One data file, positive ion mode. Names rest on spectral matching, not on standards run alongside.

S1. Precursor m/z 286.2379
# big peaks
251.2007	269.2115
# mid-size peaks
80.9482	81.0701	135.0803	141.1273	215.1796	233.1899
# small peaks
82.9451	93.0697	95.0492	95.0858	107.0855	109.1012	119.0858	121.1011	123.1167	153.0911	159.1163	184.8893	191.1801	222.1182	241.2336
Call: Ion formula C16H32NO3+; adduct and structure open. (p = 1.00). RT 615 s.
Fragment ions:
  81.0701: C6H9+
  93.0697: C7H9+ (C9H23NO3 lost)
  95.0492: C6H7O+ (C10H25NO2 lost)
  95.0858: C7H11+ (C9H21NO3 lost)
  107.0855: C8H11+ (C8H21NO3 lost)
  109.1012: C8H13+ (C8H19NO3 lost)
  119.0858: C9H11+ (C7H21NO3 lost)
  121.1011: C9H13+ (C7H19NO3 lost)
  123.1167: C9H15+ (C7H17NO3 lost)
  135.0803: C9H11O+ (C7H21NO2 lost)
  141.1273: C9H17O+ (C7H15NO2 lost)
  153.0911: C9H13O2+ (C7H19NO lost)
  191.1801: C14H23+ (C2H9NO3 lost)
  215.1796: C16H23+ (H9NO3 lost)
  233.1899: C16H25O+ (2 H2O + NH3 lost)
  251.2007: C16H27O2+ (H2O + NH3 lost)
  269.2115: C16H29O3+ (NH3 lost)

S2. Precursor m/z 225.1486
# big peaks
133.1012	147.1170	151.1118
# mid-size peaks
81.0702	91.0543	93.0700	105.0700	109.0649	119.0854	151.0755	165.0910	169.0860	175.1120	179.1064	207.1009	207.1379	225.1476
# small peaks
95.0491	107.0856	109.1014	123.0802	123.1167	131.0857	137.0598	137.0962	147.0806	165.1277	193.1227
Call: C13H21O3+; most likely C13H20O3 as [M+H]+. No structure assigned. (p = 0.96). RT 19 s.
Ranked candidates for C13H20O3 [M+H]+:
  Methyl jasmonate, CCC=CCC1C(=O)CCC1CC(=O)OC: 24%
  other: 76%
Fragment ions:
  81.0702: C6H9+ (C7H12O3 lost)
  91.0543: C7H7+ (C6H14O3 lost)
  93.0700: C7H9+ (C6H12O3 lost)
  95.0491: C6H7O+ (C7H14O2 lost)
  105.0700: C8H9+ (C5H12O3 lost)
  107.0856: C8H11+ (C5H10O3 lost)
  109.0649: C7H9O+ (C6H12O2 lost)
  109.1014: C8H13+ (C5H8O3 lost)
  119.0854: C9H11+ (C4H10O3 lost)
  123.0802: C8H11O+ (C5H10O2 lost)
  123.1167: C9H15+ (C4H6O3 lost)
  131.0857: C10H11+ (C3H10O3 lost)
  133.1012: C10H13+ (C3H8O3 lost)
  137.0598: C8H9O2+ (C5H12O lost)
  137.0962: C9H13O+ (C4H8O2 lost)
  147.0806: C10H11O+ (C3H10O2 lost)
  147.1170: C11H15+ (C2H6O3 lost)
  151.0755: C9H11O2+ (C4H10O lost)
  151.1118: C10H15O+ (C3H6O2 lost)
  165.0910: C10H13O2+ (C3H8O lost)
  165.1277: C11H17O+ (C2H4O2 lost)
  169.0860: C9H13O3+ (C4H8 lost)
  175.1120: C12H15O+ (CH6O2 lost)
  179.1064: C11H15O2+ (C2H6O lost)
  193.1227: C12H17O2+ (CH4O lost)
  207.1379: C13H19O2+ (H2O lost)
  225.1476: C13H21O3+ (precursor)

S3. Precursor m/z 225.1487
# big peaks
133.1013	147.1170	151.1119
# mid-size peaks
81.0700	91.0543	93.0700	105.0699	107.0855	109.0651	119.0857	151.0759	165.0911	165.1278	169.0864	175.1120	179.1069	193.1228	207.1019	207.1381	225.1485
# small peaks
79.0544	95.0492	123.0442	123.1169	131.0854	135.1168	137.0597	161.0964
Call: C13H21O3+; most likely C13H20O3 as [M+H]+. No structure assigned. (p = 0.96). RT 55 s.
Ranked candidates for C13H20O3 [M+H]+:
  Methyl jasmonate, CCC=CCC1C(=O)CCC1CC(=O)OC: 24%
  other: 76%
Fragment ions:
  79.0544: C6H7+ (C7H14O3 lost)
  81.0700: C6H9+ (C7H12O3 lost)
  91.0543: C7H7+ (C6H14O3 lost)
  93.0700: C7H9+ (C6H12O3 lost)
  95.0492: C6H7O+ (C7H14O2 lost)
  105.0699: C8H9+ (C5H12O3 lost)
  107.0855: C8H11+ (C5H10O3 lost)
  109.0651: C7H9O+ (C6H12O2 lost)
  119.0857: C9H11+ (C4H10O3 lost)
  123.0442: C7H7O2+ (C6H14O lost)
  123.1169: C9H15+ (C4H6O3 lost)
  131.0854: C10H11+ (C3H10O3 lost)
  133.1013: C10H13+ (C3H8O3 lost)
  135.1168: C10H15+ (C3H6O3 lost)
  137.0597: C8H9O2+ (C5H12O lost)
  147.1170: C11H15+ (C2H6O3 lost)
  151.0759: C9H11O2+ (C4H10O lost)
  151.1119: C10H15O+ (C3H6O2 lost)
  161.0964: C11H13O+ (C2H8O2 lost)
  165.0911: C10H13O2+ (C3H8O lost)
  165.1278: C11H17O+ (C2H4O2 lost)
  169.0864: C9H13O3+ (C4H8 lost)
  175.1120: C12H15O+ (CH6O2 lost)
  179.1069: C11H15O2+ (C2H6O lost)
  193.1228: C12H17O2+ (CH4O lost)
  207.1381: C13H19O2+ (H2O lost)
  225.1485: C13H21O3+ (precursor)

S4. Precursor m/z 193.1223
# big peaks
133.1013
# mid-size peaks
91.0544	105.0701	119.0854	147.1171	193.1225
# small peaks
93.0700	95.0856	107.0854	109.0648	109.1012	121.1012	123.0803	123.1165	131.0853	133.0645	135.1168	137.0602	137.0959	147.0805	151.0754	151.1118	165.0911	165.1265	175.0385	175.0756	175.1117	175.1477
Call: Ion formula C12H17O2+; adduct and structure open. (p = 1.00). RT 24 s.
Fragment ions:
  91.0544: C7H7+ (C5H10O2 lost)
  93.0700: C7H9+ (C5H8O2 lost)
  105.0701: C8H9+ (C4H8O2 lost)
  107.0854: C8H11+ (C4H6O2 lost)
  109.0648: C7H9O+ (C5H8O lost)
  109.1012: C8H13+ (C4H4O2 lost)
  119.0854: C9H11+ (C3H6O2 lost)
  121.1012: C9H13+ (C3H4O2 lost)
  123.0803: C8H11O+ (C4H6O lost)
  123.1165: C9H15+ (C3H2O2 lost)
  131.0853: C10H11+ (C2H6O2 lost)
  133.0645: C9H9O+ (C3H8O lost)
  133.1013: C10H13+ (C2H4O2 lost)
  135.1168: C10H15+ (C2H2O2 lost)
  147.0805: C10H11O+ (C2H6O lost)
  147.1171: C11H15+ (CH2O2 lost)
  151.0754: C9H11O2+ (C3H6 lost)
  151.1118: C10H15O+ (C2H2O lost)
  165.0911: C10H13O2+ (C2H4 lost)
  175.1117: C12H15O+ (H2O lost)
  193.1225: C12H17O2+ (precursor)

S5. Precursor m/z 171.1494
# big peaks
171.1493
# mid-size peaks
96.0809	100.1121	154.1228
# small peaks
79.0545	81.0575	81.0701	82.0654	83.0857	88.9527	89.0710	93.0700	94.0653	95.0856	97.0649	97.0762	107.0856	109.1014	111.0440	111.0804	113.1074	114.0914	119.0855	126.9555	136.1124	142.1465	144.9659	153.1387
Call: C9H19N2O+; most likely C9H18N2O as [M+H]+. No structure assigned. (p = 0.83). RT 39 s.
Fragment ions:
  79.0545: C6H7+ (C3H12N2O lost)
  81.0701: C6H9+ (C3H10N2O lost)
  82.0654: C5H8N+ (C4H11NO lost)
  83.0857: C6H11+ (C3H8N2O lost)
  89.0710: C3H9N2O+ (C6H10 lost)
  93.0700: C7H9+ (C2H10N2O lost)
  94.0653: C6H8N+ (C3H11NO lost)
  95.0856: C7H11+ (C2H8N2O lost)
  96.0809: C6H10N+ (C3H9NO lost)
  97.0762: C5H9N2+ (C4H10O lost)
  100.1121: C6H14N+ (C3H5NO lost)
  107.0856: C8H11+ (CH8N2O lost)
  109.1014: C8H13+ (CH6N2O lost)
  111.0804: C7H11O+ (C2H8N2 lost)
  113.1074: C6H13N2+ (C3H6O lost)
  114.0914: C6H12NO+ (C3H7N lost)
  136.1124: C9H14N+ (H2O + NH3 lost)
  153.1387: C9H17N2+ (H2O lost)
  154.1228: C9H16NO+ (NH3 lost)
  171.1493: C9H19N2O+ (precursor)

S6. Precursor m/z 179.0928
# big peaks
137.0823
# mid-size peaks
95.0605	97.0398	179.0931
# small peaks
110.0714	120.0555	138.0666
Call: Ion formula C8H11N4O+; adduct and structure open. (p = 0.96). RT 721 s.
Fragment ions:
  95.0605: C5H7N2+ (C3H4N2O lost)
  97.0398: C4H5N2O+ (C4H6N2 lost)
  137.0823: C6H9N4+ (C2H2O lost)
  179.0931: C8H11N4O+ (precursor)

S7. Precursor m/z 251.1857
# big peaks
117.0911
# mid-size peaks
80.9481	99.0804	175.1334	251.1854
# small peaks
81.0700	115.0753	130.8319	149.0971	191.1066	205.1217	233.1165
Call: C12H27O5+; most likely C12H26O5 as [M+H]+. No structure assigned. (p = 0.96). RT 273 s.
Ranked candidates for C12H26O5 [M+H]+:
  CC(O)COCC(C)OC(C)COCC(C)O: 29%
  Tetrapropylene glycol, CC(O)COC(C)COC(C)COC(C)CO: 18%
  CC(O)COC(C)COCC(C)OCC(C)O: 17%
  1-[2-[2-(2-hydroxypropoxy)propoxy]propoxy]propan-2-ol, CC(O)COCC(C)OCC(C)OCC(C)O: 9%
  3-[3-[3-(3-hydroxypropoxy)propoxy]propoxy]propan-1-ol, OCCCOCCCOCCCOCCCO: 9%
  other: 18%
Fragment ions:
  81.0700: C6H9+ (C6H18O5 lost)
  99.0804: C6H11O+ (C6H16O4 lost)
  115.0753: C6H11O2+ (C6H16O3 lost)
  117.0911: C6H13O2+ (C6H14O3 lost)
  149.0971: C10H13O+ (C2H14O4 lost)
  175.1334: C9H19O3+ (C3H8O2 lost)
  251.1854: C12H27O5+ (precursor)

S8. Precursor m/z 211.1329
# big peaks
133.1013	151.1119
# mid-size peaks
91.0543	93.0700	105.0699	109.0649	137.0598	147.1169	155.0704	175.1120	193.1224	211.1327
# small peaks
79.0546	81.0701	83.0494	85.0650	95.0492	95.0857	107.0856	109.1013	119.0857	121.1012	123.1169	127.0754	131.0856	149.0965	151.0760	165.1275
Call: [M+H]+ of Jasmonic acid (C12H18O3); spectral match. CCC=CCC1C(=O)CCC1CC(=O)O. RT 19 s.
Fragment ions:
  79.0546: C6H7+ (C6H12O3 lost)
  81.0701: C6H9+ (C6H10O3 lost)
  83.0494: C5H7O+ (C7H12O2 lost)
  85.0650: C5H9O+ (C7H10O2 lost)
  91.0543: C7H7+ (C5H12O3 lost)
  93.0700: C7H9+ (C5H10O3 lost)
  95.0492: C6H7O+ (C6H12O2 lost)
  95.0857: C7H11+ (C5H8O3 lost)
  105.0699: C8H9+ (C4H10O3 lost)
  107.0856: C8H11+ (C4H8O3 lost)
  109.0649: C7H9O+ (C5H10O2 lost)
  109.1013: C8H13+ (C4H6O3 lost)
  119.0857: C9H11+ (C3H8O3 lost)
  121.1012: C9H13+ (C3H6O3 lost)
  123.1169: C9H15+ (C3H4O3 lost)
  127.0754: C7H11O2+ (C5H8O lost)
  131.0856: C10H11+ (C2H8O3 lost)
  133.1013: C10H13+ (C2H6O3 lost)
  137.0598: C8H9O2+ (C4H10O lost)
  147.1169: C11H15+ (CH2O2 + H2O lost)
  149.0965: C10H13O+ (C2H6O2 lost)
  151.0760: C9H11O2+ (C3H8O lost)
  151.1119: C10H15O+ (*C1CCC(=O)C1CC=CCC)
  155.0704: C8H11O3+ (*CC1C(=O)CCC1CC(=O)O)
  165.1275: C11H17O+ (CH2O2 lost)
  175.1120: C12H15O+ (2 H2O lost)
  193.1224: C12H17O2+ (H2O lost)
  211.1327: C12H19O3+ (precursor)

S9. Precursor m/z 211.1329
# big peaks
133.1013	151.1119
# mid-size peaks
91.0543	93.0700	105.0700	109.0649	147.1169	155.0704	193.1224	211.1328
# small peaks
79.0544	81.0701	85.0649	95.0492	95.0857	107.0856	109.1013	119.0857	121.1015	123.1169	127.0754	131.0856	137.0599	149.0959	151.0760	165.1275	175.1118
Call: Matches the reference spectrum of Jasmonic acid. Formula C12H18O3, ion [M+H]+, structure CCC=CCC1C(=O)CCC1CC(=O)O. RT 24 s.
Fragment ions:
  79.0544: C6H7+ (C6H12O3 lost)
  81.0701: C6H9+ (C6H10O3 lost)
  85.0649: C5H9O+ (C7H10O2 lost)
  91.0543: C7H7+ (C5H12O3 lost)
  93.0700: C7H9+ (C5H10O3 lost)
  95.0492: C6H7O+ (C6H12O2 lost)
  95.0857: C7H11+ (C5H8O3 lost)
  105.0700: C8H9+ (C4H10O3 lost)
  107.0856: C8H11+ (C4H8O3 lost)
  109.0649: C7H9O+ (C5H10O2 lost)
  109.1013: C8H13+ (C4H6O3 lost)
  119.0857: C9H11+ (C3H8O3 lost)
  121.1015: C9H13+ (C3H6O3 lost)
  123.1169: C9H15+ (C3H4O3 lost)
  127.0754: C7H11O2+ (C5H8O lost)
  131.0856: C10H11+ (C2H8O3 lost)
  133.1013: C10H13+ (C2H6O3 lost)
  137.0599: C8H9O2+ (C4H10O lost)
  147.1169: C11H15+ (CH2O2 + H2O lost)
  149.0959: C10H13O+ (C2H6O2 lost)
  151.0760: C9H11O2+ (C3H8O lost)
  151.1119: C10H15O+ (*C1CCC(=O)C1CC=CCC)
  155.0704: C8H11O3+ (*CC1C(=O)CCC1CC(=O)O)
  165.1275: C11H17O+ (CH2O2 lost)
  175.1118: C12H15O+ (2 H2O lost)
  193.1224: C12H17O2+ (H2O lost)
  211.1328: C12H19O3+ (precursor)

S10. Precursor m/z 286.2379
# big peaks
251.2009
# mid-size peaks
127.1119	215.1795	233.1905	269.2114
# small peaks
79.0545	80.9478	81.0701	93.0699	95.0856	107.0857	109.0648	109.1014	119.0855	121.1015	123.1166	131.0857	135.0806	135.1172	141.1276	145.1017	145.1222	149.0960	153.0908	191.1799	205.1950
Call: Ion formula C16H32NO3+; adduct and structure open. (p = 1.00). RT 609 s.
Fragment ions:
  79.0545: C6H7+
  107.0857: C8H11+ (C8H21NO3 lost)
  109.1014: C8H13+ (C8H19NO3 lost)
  127.1119: C8H15O+ (C8H17NO2 lost)
  135.0806: C9H11O+ (C7H21NO2 lost)
  141.1276: C9H17O+ (C7H15NO2 lost)
  149.0960: C10H13O+ (C6H19NO2 lost)
  205.1950: C15H25+ (CH7NO3 lost)
  215.1795: C16H23+ (H9NO3 lost)
  233.1905: C16H25O+ (2 H2O + NH3 lost)
  251.2009: C16H27O2+ (H2O + NH3 lost)
  269.2114: C16H29O3+ (NH3 lost)

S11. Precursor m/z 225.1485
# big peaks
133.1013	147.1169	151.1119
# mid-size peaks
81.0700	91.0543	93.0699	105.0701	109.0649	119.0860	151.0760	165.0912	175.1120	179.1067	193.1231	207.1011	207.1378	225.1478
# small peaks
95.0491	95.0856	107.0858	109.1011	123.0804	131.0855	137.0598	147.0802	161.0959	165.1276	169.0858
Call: C13H21O3+; most likely C13H20O3 as [M+H]+. No structure assigned. (p = 0.96). RT 25 s.
Ranked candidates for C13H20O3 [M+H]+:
  Methyl jasmonate, CCC=CCC1C(=O)CCC1CC(=O)OC: 24%
  other: 76%
Fragment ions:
  81.0700: C6H9+ (C7H12O3 lost)
  91.0543: C7H7+ (C6H14O3 lost)
  93.0699: C7H9+ (C6H12O3 lost)
  95.0491: C6H7O+ (C7H14O2 lost)
  95.0856: C7H11+ (C6H10O3 lost)
  105.0701: C8H9+ (C5H12O3 lost)
  107.0858: C8H11+ (C5H10O3 lost)
  109.0649: C7H9O+ (C6H12O2 lost)
  109.1011: C8H13+ (C5H8O3 lost)
  119.0860: C9H11+ (C4H10O3 lost)
  123.0804: C8H11O+ (C5H10O2 lost)
  131.0855: C10H11+ (C3H10O3 lost)
  133.1013: C10H13+ (C3H8O3 lost)
  137.0598: C8H9O2+ (C5H12O lost)
  147.0802: C10H11O+ (C3H10O2 lost)
  147.1169: C11H15+ (C2H6O3 lost)
  151.0760: C9H11O2+ (C4H10O lost)
  151.1119: C10H15O+ (C3H6O2 lost)
  161.0959: C11H13O+ (C2H8O2 lost)
  165.0912: C10H13O2+ (C3H8O lost)
  165.1276: C11H17O+ (C2H4O2 lost)
  169.0858: C9H13O3+ (C4H8 lost)
  175.1120: C12H15O+ (CH6O2 lost)
  179.1067: C11H15O2+ (C2H6O lost)
  193.1231: C12H17O2+ (CH4O lost)
  207.1378: C13H19O2+ (H2O lost)
  225.1478: C13H21O3+ (precursor)

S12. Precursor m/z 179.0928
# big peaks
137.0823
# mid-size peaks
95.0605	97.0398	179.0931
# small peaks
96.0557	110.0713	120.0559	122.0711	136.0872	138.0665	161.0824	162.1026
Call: Ion formula C8H11N4O+; adduct and structure open. (p = 0.96). RT 705 s.
Fragment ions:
  95.0605: C5H7N2+ (C3H4N2O lost)
  97.0398: C4H5N2O+ (C4H6N2 lost)
  120.0559: C6H6N3+ (C2H5NO lost)
  137.0823: C6H9N4+ (C2H2O lost)
  179.0931: C8H11N4O+ (precursor)

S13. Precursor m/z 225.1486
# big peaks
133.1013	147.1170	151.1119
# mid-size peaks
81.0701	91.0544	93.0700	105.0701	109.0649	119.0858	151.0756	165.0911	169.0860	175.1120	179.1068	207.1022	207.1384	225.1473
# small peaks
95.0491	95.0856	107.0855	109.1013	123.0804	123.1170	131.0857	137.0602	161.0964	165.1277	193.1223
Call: C13H21O3+; most likely C13H20O3 as [M+H]+. No structure assigned. (p = 0.96). RT 14 s.
Ranked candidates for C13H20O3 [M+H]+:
  Methyl jasmonate, CCC=CCC1C(=O)CCC1CC(=O)OC: 24%
  other: 76%
Fragment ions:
  81.0701: C6H9+ (C7H12O3 lost)
  91.0544: C7H7+ (C6H14O3 lost)
  93.0700: C7H9+ (C6H12O3 lost)
  95.0491: C6H7O+ (C7H14O2 lost)
  95.0856: C7H11+ (C6H10O3 lost)
  105.0701: C8H9+ (C5H12O3 lost)
  107.0855: C8H11+ (C5H10O3 lost)
  109.0649: C7H9O+ (C6H12O2 lost)
  109.1013: C8H13+ (C5H8O3 lost)
  119.0858: C9H11+ (C4H10O3 lost)
  123.0804: C8H11O+ (C5H10O2 lost)
  123.1170: C9H15+ (C4H6O3 lost)
  131.0857: C10H11+ (C3H10O3 lost)
  133.1013: C10H13+ (C3H8O3 lost)
  137.0602: C8H9O2+ (C5H12O lost)
  147.1170: C11H15+ (C2H6O3 lost)
  151.0756: C9H11O2+ (C4H10O lost)
  151.1119: C10H15O+ (C3H6O2 lost)
  161.0964: C11H13O+ (C2H8O2 lost)
  165.0911: C10H13O2+ (C3H8O lost)
  165.1277: C11H17O+ (C2H4O2 lost)
  169.0860: C9H13O3+ (C4H8 lost)
  175.1120: C12H15O+ (CH6O2 lost)
  179.1068: C11H15O2+ (C2H6O lost)
  193.1223: C12H17O2+ (CH4O lost)
  207.1384: C13H19O2+ (H2O lost)
  225.1473: C13H21O3+ (precursor)

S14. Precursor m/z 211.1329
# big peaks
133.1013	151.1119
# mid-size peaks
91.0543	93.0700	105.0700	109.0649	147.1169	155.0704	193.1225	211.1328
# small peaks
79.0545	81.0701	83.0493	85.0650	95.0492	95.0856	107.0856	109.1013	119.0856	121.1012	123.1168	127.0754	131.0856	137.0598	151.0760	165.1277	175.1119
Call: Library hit: Jasmonic acid; C12H18O3; [M+H]+; CCC=CCC1C(=O)CCC1CC(=O)O. Belongs to Lipids and lipid-like molecules / Fatty Acyls. RT 8 s.
Fragment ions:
  79.0545: C6H7+ (C6H12O3 lost)
  81.0701: C6H9+ (C6H10O3 lost)
  83.0493: C5H7O+ (C7H12O2 lost)
  85.0650: C5H9O+ (C7H10O2 lost)
  91.0543: C7H7+ (C5H12O3 lost)
  93.0700: C7H9+ (C5H10O3 lost)
  95.0492: C6H7O+ (C6H12O2 lost)
  95.0856: C7H11+ (C5H8O3 lost)
  105.0700: C8H9+ (C4H10O3 lost)
  107.0856: C8H11+ (C4H8O3 lost)
  109.0649: C7H9O+ (C5H10O2 lost)
  109.1013: C8H13+ (C4H6O3 lost)
  119.0856: C9H11+ (C3H8O3 lost)
  121.1012: C9H13+ (C3H6O3 lost)
  123.1168: C9H15+ (C3H4O3 lost)
  127.0754: C7H11O2+ (C5H8O lost)
  131.0856: C10H11+ (C2H8O3 lost)
  133.1013: C10H13+ (C2H6O3 lost)
  137.0598: C8H9O2+ (C4H10O lost)
  147.1169: C11H15+ (CH2O2 + H2O lost)
  151.0760: C9H11O2+ (C3H8O lost)
  151.1119: C10H15O+ (*C1CCC(=O)C1CC=CCC)
  155.0704: C8H11O3+ (*CC1C(=O)CCC1CC(=O)O)
  165.1277: C11H17O+ (CH2O2 lost)
  175.1119: C12H15O+ (2 H2O lost)
  193.1225: C12H17O2+ (H2O lost)
  211.1328: C12H19O3+ (precursor)

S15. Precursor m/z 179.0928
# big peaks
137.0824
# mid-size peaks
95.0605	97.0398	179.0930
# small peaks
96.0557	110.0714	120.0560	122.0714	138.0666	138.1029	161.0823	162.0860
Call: Ion formula C8H11N4O+; adduct and structure open. (p = 1.00). RT 713 s.
Fragment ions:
  95.0605: C5H7N2+ (C3H4N2O lost)
  97.0398: C4H5N2O+ (C4H6N2 lost)
  137.0824: C6H9N4+ (C2H2O lost)
  138.0666: C6H8N3O+ (C2H3N lost)
  179.0930: C8H11N4O+ (precursor)

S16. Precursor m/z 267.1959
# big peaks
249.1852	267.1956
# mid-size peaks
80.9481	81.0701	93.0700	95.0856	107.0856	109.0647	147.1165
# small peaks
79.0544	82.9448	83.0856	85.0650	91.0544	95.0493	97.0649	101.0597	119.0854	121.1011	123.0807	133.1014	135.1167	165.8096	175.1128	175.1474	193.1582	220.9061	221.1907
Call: Ion formula C16H27O3+; adduct and structure open. (p = 0.99). RT 543 s.
Fragment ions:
  79.0544: C6H7+ (C10H20O3 lost)
  81.0701: C6H9+ (C10H18O3 lost)
  83.0856: C6H11+ (C10H16O3 lost)
  85.0650: C5H9O+ (C11H18O2 lost)
  91.0544: C7H7+ (C9H20O3 lost)
  93.0700: C7H9+ (C9H18O3 lost)
  95.0493: C6H7O+ (C10H20O2 lost)
  95.0856: C7H11+ (C9H16O3 lost)
  97.0649: C6H9O+ (C10H18O2 lost)
  101.0597: C5H9O2+ (C11H18O lost)
  107.0856: C8H11+ (C8H16O3 lost)
  109.0647: C7H9O+ (C9H18O2 lost)
  119.0854: C9H11+ (C7H16O3 lost)
  121.1011: C9H13+ (C7H14O3 lost)
  123.0807: C8H11O+ (C8H16O2 lost)
  133.1014: C10H13+ (C6H14O3 lost)
  135.1167: C10H15+ (C6H12O3 lost)
  147.1165: C11H15+ (C5H12O3 lost)
  175.1474: C13H19+ (C3H8O3 lost)
  193.1582: C13H21O+ (C3H6O2 lost)
  221.1907: C15H25O+ (CH2O2 lost)
  249.1852: C16H25O2+ (H2O lost)
  267.1956: C16H27O3+ (precursor)

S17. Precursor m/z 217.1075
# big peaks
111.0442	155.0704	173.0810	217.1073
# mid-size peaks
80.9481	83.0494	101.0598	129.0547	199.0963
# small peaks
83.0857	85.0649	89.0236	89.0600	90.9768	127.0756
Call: Ion formula C10H17O5+; adduct and structure open. (p = 0.99). RT 273 s.
Fragment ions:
  83.0494: C5H7O+ (C5H10O4 lost)
  89.0600: C4H9O2+ (C6H8O3 lost)
  101.0598: C5H9O2+ (C5H8O3 lost)
  111.0442: C6H7O2+ (C4H10O3 lost)
  127.0756: C7H11O2+ (C3H6O3 lost)
  129.0547: C6H9O3+ (C4H8O2 lost)
  155.0704: C8H11O3+ (C2H6O2 lost)
  173.0810: C8H13O4+ (C2H4O lost)
  199.0963: C10H15O4+ (H2O lost)
  217.1073: C10H17O5+ (precursor)

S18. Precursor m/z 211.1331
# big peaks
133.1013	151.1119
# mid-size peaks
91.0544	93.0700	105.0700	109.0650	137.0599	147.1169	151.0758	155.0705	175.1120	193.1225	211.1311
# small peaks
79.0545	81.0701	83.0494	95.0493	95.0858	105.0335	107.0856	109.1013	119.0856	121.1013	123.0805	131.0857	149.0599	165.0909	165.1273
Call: Level 2: Jasmonic acid | C12H18O3 | [M+H]+ | CCC=CCC1C(=O)CCC1CC(=O)O. Compound class: Lipids and lipid-like molecules / Fatty Acyls. RT 49 s.
Fragment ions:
  79.0545: C6H7+ (C6H12O3 lost)
  81.0701: C6H9+ (C6H10O3 lost)
  83.0494: C5H7O+ (C7H12O2 lost)
  91.0544: C7H7+ (C5H12O3 lost)
  93.0700: C7H9+ (C5H10O3 lost)
  95.0493: C6H7O+ (C6H12O2 lost)
  95.0858: C7H11+ (C5H8O3 lost)
  105.0700: C8H9+ (C4H10O3 lost)
  107.0856: C8H11+ (C4H8O3 lost)
  109.0650: C7H9O+ (C5H10O2 lost)
  109.1013: C8H13+ (C4H6O3 lost)
  119.0856: C9H11+ (C3H8O3 lost)
  121.1013: C9H13+ (C3H6O3 lost)
  123.0805: C8H11O+ (C4H8O2 lost)
  131.0857: C10H11+ (C2H8O3 lost)
  133.1013: C10H13+ (C2H6O3 lost)
  137.0599: C8H9O2+ (C4H10O lost)
  147.1169: C11H15+ (CH2O2 + H2O lost)
  151.0758: C9H11O2+ (C3H8O lost)
  151.1119: C10H15O+ (*C1CCC(=O)C1CC=CCC)
  155.0705: C8H11O3+ (*CC1C(=O)CCC1CC(=O)O)
  165.1273: C11H17O+ (CH2O2 lost)
  175.1120: C12H15O+ (2 H2O lost)
  193.1225: C12H17O2+ (H2O lost)
  211.1311: C12H19O3+ (precursor)

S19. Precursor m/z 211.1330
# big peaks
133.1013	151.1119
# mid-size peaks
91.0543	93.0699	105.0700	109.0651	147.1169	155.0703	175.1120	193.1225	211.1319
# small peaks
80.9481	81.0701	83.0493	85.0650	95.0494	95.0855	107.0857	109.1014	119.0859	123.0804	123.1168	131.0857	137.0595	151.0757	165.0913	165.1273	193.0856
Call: [M+H]+ of Jasmonic acid (C12H18O3); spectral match. CCC=CCC1C(=O)CCC1CC(=O)O. RT 29 s.
Fragment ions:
  81.0701: C6H9+ (C6H10O3 lost)
  83.0493: C5H7O+ (C7H12O2 lost)
  85.0650: C5H9O+ (C7H10O2 lost)
  91.0543: C7H7+ (C5H12O3 lost)
  93.0699: C7H9+ (C5H10O3 lost)
  95.0494: C6H7O+ (C6H12O2 lost)
  95.0855: C7H11+ (C5H8O3 lost)
  105.0700: C8H9+ (C4H10O3 lost)
  107.0857: C8H11+ (C4H8O3 lost)
  109.0651: C7H9O+ (C5H10O2 lost)
  109.1014: C8H13+ (C4H6O3 lost)
  119.0859: C9H11+ (C3H8O3 lost)
  123.0804: C8H11O+ (C4H8O2 lost)
  123.1168: C9H15+ (C3H4O3 lost)
  131.0857: C10H11+ (C2H8O3 lost)
  133.1013: C10H13+ (C2H6O3 lost)
  137.0595: C8H9O2+ (C4H10O lost)
  147.1169: C11H15+ (CH2O2 + H2O lost)
  151.0757: C9H11O2+ (C3H8O lost)
  151.1119: C10H15O+ (*C1CCC(=O)C1CC=CCC)
  155.0703: C8H11O3+ (*CC1C(=O)CCC1CC(=O)O)
  165.1273: C11H17O+ (CH2O2 lost)
  175.1120: C12H15O+ (2 H2O lost)
  193.1225: C12H17O2+ (H2O lost)
  211.1319: C12H19O3+ (precursor)

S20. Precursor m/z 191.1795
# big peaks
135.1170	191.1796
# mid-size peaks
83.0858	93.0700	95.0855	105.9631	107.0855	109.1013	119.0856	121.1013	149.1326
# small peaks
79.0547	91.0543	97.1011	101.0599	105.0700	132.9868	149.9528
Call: Ion formula C14H23+; adduct and structure open. (p = 1.00). RT 578 s.
Fragment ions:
  83.0858: C6H11+ (C8H12 lost)
  91.0543: C7H7+ (C7H16 lost)
  93.0700: C7H9+ (C7H14 lost)
  95.0855: C7H11+ (C7H12 lost)
  105.0700: C8H9+ (C6H14 lost)
  107.0855: C8H11+ (C6H12 lost)
  109.1013: C8H13+ (C6H10 lost)
  119.0856: C9H11+ (C5H12 lost)
  121.1013: C9H13+ (C5H10 lost)
  135.1170: C10H15+ (C4H8 lost)
  149.1326: C11H17+ (C3H6 lost)
  191.1796: C14H23+ (precursor)

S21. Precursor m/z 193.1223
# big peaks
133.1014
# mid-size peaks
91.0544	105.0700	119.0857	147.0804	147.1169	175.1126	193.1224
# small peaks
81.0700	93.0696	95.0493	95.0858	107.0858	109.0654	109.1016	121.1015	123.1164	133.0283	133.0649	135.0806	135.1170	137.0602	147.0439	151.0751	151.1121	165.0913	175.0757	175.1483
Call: Ion formula C12H17O2+; adduct and structure open. (p = 1.00). RT 16 s.
Fragment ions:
  91.0544: C7H7+ (C5H10O2 lost)
  93.0696: C7H9+ (C5H8O2 lost)
  95.0493: C6H7O+ (C6H10O lost)
  95.0858: C7H11+ (C5H6O2 lost)
  105.0700: C8H9+ (C4H8O2 lost)
  107.0858: C8H11+ (C4H6O2 lost)
  109.0654: C7H9O+ (C5H8O lost)
  109.1016: C8H13+ (C4H4O2 lost)
  119.0857: C9H11+ (C3H6O2 lost)
  121.1015: C9H13+ (C3H4O2 lost)
  133.1014: C10H13+ (C2H4O2 lost)
  137.0602: C8H9O2+ (C4H8 lost)
  147.0804: C10H11O+ (C2H6O lost)
  147.1169: C11H15+ (CH2O2 lost)
  151.0751: C9H11O2+ (C3H6 lost)
  151.1121: C10H15O+ (C2H2O lost)
  175.1126: C12H15O+ (H2O lost)
  193.1224: C12H17O2+ (precursor)

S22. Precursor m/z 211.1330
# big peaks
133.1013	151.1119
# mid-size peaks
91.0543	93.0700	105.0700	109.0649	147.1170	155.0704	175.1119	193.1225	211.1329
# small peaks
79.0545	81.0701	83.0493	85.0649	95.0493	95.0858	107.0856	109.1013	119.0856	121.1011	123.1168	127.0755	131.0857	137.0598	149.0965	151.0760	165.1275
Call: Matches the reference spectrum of Jasmonic acid. Formula C12H18O3, ion [M+H]+, structure CCC=CCC1C(=O)CCC1CC(=O)O. RT 13 s.
Fragment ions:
  79.0545: C6H7+ (C6H12O3 lost)
  81.0701: C6H9+ (C6H10O3 lost)
  83.0493: C5H7O+ (C7H12O2 lost)
  85.0649: C5H9O+ (C7H10O2 lost)
  91.0543: C7H7+ (C5H12O3 lost)
  93.0700: C7H9+ (C5H10O3 lost)
  95.0493: C6H7O+ (C6H12O2 lost)
  95.0858: C7H11+ (C5H8O3 lost)
  105.0700: C8H9+ (C4H10O3 lost)
  107.0856: C8H11+ (C4H8O3 lost)
  109.0649: C7H9O+ (C5H10O2 lost)
  109.1013: C8H13+ (C4H6O3 lost)
  119.0856: C9H11+ (C3H8O3 lost)
  121.1011: C9H13+ (C3H6O3 lost)
  123.1168: C9H15+ (C3H4O3 lost)
  127.0755: C7H11O2+ (C5H8O lost)
  131.0857: C10H11+ (C2H8O3 lost)
  133.1013: C10H13+ (C2H6O3 lost)
  137.0598: C8H9O2+ (C4H10O lost)
  147.1170: C11H15+ (CH2O2 + H2O lost)
  149.0965: C10H13O+ (C2H6O2 lost)
  151.0760: C9H11O2+ (C3H8O lost)
  151.1119: C10H15O+ (*C1CCC(=O)C1CC=CCC)
  155.0704: C8H11O3+ (*CC1C(=O)CCC1CC(=O)O)
  165.1275: C11H17O+ (CH2O2 lost)
  175.1119: C12H15O+ (2 H2O lost)
  193.1225: C12H17O2+ (H2O lost)
  211.1329: C12H19O3+ (precursor)

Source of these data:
Acquired on: Q Exactive
Run type: blank
Method: Q Exactive
Dataset: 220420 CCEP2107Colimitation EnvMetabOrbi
Keywords: Ocean
